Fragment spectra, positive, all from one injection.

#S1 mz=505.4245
m/z: 81.070 | ab: 26 | label: C6H9+
m/z: 83.086 | ab: 7 | label: C6H11+
m/z: 95.086 | ab: 26 | label: C7H11+
m/z: 97.102 | ab: 7 | label: C7H13+
m/z: 109.101 | ab: 15 | label: C8H13+
m/z: 121.101 | ab: 8 | label: C9H13+
m/z: 123.117 | ab: 11 | label: C9H15+
m/z: 279.232 | ab: 7 | label: C18H31O2+
m/z: 487.414 | ab: 10 | label: C32H55O3+
m/z: 505.425 | ab: 100 | label: precursor
Interpretation: Ion formula C32H57O4+; adduct and structure open. Observed at 302 s.

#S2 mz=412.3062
m/z: 84.045 | ab: 44 | label: C4H6NO+
m/z: 95.086 | ab: 13 | label: C7H11+
m/z: 102.055 | ab: 32 | label: C4H8NO2+
m/z: 105.070 | ab: 13 | label: C8H9+
m/z: 119.086 | ab: 15 | label: C9H11+
m/z: 130.050 | ab: 92 | label: C5H8NO3+
m/z: 133.101 | ab: 12
m/z: 148.060 | ab: 100 | label: C5H10NO4+
m/z: 175.148 | ab: 33 | label: C13H19+
m/z: 215.179 | ab: 16 | label: C16H23+
Interpretation: Ion formula probably C23H42NO5+. This ion alone may not settle the call. Observed at 303 s.

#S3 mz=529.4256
m/z: 81.070 | ab: 38 | label: C6H9+
m/z: 89.060 | ab: 24
m/z: 93.070 | ab: 21 | label: C7H9+
m/z: 95.086 | ab: 51 | label: C7H11+
m/z: 105.070 | ab: 21 | label: C8H9+
m/z: 109.101 | ab: 30 | label: C8H13+
m/z: 119.086 | ab: 25 | label: C9H11+
m/z: 133.101 | ab: 26
m/z: 147.117 | ab: 20 | label: C11H15+
m/z: 529.425 | ab: 100 | label: precursor
Interpretation: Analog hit: Panaxatriol | CC1(C)CCCC(C)(C2CCC3(C)C2C(O)CC2C4(C)CCC(O)C(C)(C)C4C(O)CC23C)O1 | [M+H-H2O]+ | delta +70.0419 | +C4H6O. Ion formula C34H57O4+. The formula is firmer than the structure. Observed at 303 s.

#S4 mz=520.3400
m/z: 86.097 | ab: 17 | label: C5H12N+
m/z: 89.060 | ab: 8
m/z: 95.086 | ab: 5 | label: C7H11+
m/z: 104.107 | ab: 66 | label: C5H14NO+
m/z: 125.000 | ab: 7 | label: C2H6O4P+
m/z: 184.073 | ab: 100 | label: C5H15NO4P+
m/z: 185.077 | ab: 5
m/z: 203.179 | ab: 5 | label: C15H23+
m/z: 502.328 | ab: 5 | label: C26H49NO6P+
m/z: 520.339 | ab: 14 | label: precursor
Interpretation: Level 3: LPC 18:2 | C26H50NO7P | [M+H]+. Double-bond position and branching are not determined. Observed at 303 s.

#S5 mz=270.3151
m/z: 81.070 | ab: 2
m/z: 85.102 | ab: 2 | label: C6H13+
m/z: 90.055 | ab: 1
m/z: 95.086 | ab: 4
m/z: 102.128 | ab: 2 | label: C6H16N+
m/z: 109.101 | ab: 1
m/z: 158.190 | ab: 2 | label: C10H24N+
m/z: 186.221 | ab: 16 | label: C12H28N+
m/z: 187.225 | ab: 3
m/z: 270.315 | ab: 100 | label: precursor
Interpretation: Ion formula C18H40N+; adduct and structure open. Class: Organonitrogen compounds. Observed at 303 s.

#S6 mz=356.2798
m/z: 81.070 | ab: 62 | label: C6H9+
m/z: 93.070 | ab: 43 | label: C7H9+
m/z: 95.086 | ab: 94 | label: C7H11+
m/z: 107.086 | ab: 45 | label: C8H11+
m/z: 121.101 | ab: 81 | label: C9H13+
m/z: 135.117 | ab: 52 | label: C10H15+
m/z: 142.159 | ab: 87 | label: C9H20N+
m/z: 177.164 | ab: 57 | label: C13H21+
m/z: 296.258 | ab: 69 | label: C18H34NO2+
m/z: 356.279 | ab: 100 | label: precursor
Interpretation: Ion formula C20H38NO4+; adduct and structure open. Observed at 304 s.

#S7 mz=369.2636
m/z: 81.070 | ab: 88 | label: C6H9+
m/z: 93.070 | ab: 80 | label: C7H9+
m/z: 95.086 | ab: 74 | label: C7H11+
m/z: 107.086 | ab: 64 | label: C8H11+
m/z: 109.101 | ab: 57 | label: C8H13+
m/z: 121.101 | ab: 60 | label: C9H13+
m/z: 135.117 | ab: 59 | label: C10H15+
m/z: 179.143 | ab: 65 | label: C12H19O+
m/z: 277.216 | ab: 100 | label: C18H29O2+
m/z: 351.252 | ab: 67 | label: C21H35O4+
Interpretation: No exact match. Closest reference: MG 18:2 ([M+H]+ 355.2843), shifted by +13.9793 (+O -H2). Ion C21H37O5+, neutral C21H36O5. Reads as CH2 oxidized to a carbonyl. Treat the relationship as a lead only. Observed at 304 s.

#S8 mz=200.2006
m/z: 85.102 | ab: 2 | label: C6H13+
m/z: 88.076 | ab: 14 | label: C4H10NO+
m/z: 102.092 | ab: 8 | label: C5H12NO+
m/z: 116.107 | ab: 3 | label: C6H14NO+
m/z: 116.144 | ab: 19 | label: C7H18N+
m/z: 117.147 | ab: 2
m/z: 200.201 | ab: 100 | label: precursor
Interpretation: Ion C12H26NO+, likely [M+H]+ of C12H25NO; structure open. Observed at 305 s.
Candidates for C12H25NO [M+H]+, with the chance of each: Dodecanamide, CCCCCCCCCCCC(N)=O (0.19); N-heptyl-3-methylbutanamide, CCCCCCCNC(=O)CC(C)C (0.10); N-heptylpentanamide, CCCCCCCNC(=O)CCCC (0.05); something else (0.66)

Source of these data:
Sample origin: Homo sapiens
Instrument: Q Exactive
Preparation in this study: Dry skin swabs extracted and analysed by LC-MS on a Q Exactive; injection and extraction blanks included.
Material: skin swab, left hip (dry swab)
Time: 16 days since placement
Clinical group: post rupture
Study: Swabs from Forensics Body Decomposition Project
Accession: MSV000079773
